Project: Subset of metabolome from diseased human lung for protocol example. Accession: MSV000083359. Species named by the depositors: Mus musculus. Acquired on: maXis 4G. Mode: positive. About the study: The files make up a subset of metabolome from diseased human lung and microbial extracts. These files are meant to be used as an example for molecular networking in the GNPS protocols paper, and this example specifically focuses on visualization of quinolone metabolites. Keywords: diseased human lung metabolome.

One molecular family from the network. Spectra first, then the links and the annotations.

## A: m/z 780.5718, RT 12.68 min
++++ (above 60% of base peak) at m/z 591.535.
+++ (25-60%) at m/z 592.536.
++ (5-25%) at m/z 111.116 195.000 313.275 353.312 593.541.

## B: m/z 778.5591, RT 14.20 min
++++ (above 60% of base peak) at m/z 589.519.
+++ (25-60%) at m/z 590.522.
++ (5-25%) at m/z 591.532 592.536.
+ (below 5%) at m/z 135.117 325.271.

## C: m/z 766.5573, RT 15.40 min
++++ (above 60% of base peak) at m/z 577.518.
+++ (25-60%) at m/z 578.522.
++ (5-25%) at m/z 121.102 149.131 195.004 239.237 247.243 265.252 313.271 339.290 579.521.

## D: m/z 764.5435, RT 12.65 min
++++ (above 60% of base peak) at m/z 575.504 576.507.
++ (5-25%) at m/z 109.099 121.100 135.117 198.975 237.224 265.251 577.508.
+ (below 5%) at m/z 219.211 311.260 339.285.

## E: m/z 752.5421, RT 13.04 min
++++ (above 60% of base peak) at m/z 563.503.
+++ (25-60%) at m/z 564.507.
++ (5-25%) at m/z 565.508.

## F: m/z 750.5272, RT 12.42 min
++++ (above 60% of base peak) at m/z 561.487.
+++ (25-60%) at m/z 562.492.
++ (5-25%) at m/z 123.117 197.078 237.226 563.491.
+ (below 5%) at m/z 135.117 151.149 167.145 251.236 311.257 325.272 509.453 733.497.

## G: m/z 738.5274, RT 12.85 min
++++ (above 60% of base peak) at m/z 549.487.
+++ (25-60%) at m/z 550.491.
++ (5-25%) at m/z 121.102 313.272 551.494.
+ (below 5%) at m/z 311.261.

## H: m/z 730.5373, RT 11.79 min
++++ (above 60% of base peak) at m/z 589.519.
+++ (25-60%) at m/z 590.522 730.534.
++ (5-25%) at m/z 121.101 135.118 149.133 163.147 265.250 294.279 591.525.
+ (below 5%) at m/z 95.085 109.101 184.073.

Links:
D - G: 26.016 (+C2H2)
B - G: 40.032 (+C3H4)
E - G: 14.015 (+CH2)
C - G: 28.030 (+C2H4)
A - G: 42.044 (+C3H6)
F - G: 12.000 (+C)
B - H: 48.022 (+CH4O2)

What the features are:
G: Fragments are those of a phosphatidylglycerol (or its isomer BMP). Mass fits PG 32:1, C38H73O10P, as [M+NH4]+.
D: Assigned ions: 575.504 C37H67O4+, 219.211 C16H27+, 135.117 C10H15+, 121.100 C9H13+. Fragments are those of a phosphatidylglycerol (or its isomer BMP). Mass fits PG 34:2, C40H75O10P, as [M+NH4]+.
B: Main product ions: 591.532 C38H71O4+, 589.519 C38H69O4+, 135.117 C10H15+. PG 35:2, C41H77O10P, [M+NH4]+; phosphatidylglycerol (or its isomer BMP) by its class-specific fragments.
E: [M+NH4]+ of PG 33:1, C39H75O10P (rule-based lipid annotation).
C: Fragment formulas: 577.518 C37H69O4+, 247.243 C18H31+, 239.237 C16H31O+. The ion is C40H81NO10P+.
A: Assigned ions: 591.535 C38H71O4+, 313.275 C19H37O3+. PG 35:1, C41H79O10P, [M+NH4]+; phosphatidylglycerol (or its isomer BMP) by its class-specific fragments. Only the total of carbons and double bonds is known.
F: Peaks explained: 561.487 C36H65O4+, 251.236 C17H31O+, 123.117 C9H15+. Level 3: PG 33:2 | C39H73O10P | [M+NH4]+. Sum composition; the individual chains are not resolved.
H: [M+H]+ of PE 35:2, C40H76NO8P (rule-based lipid annotation).
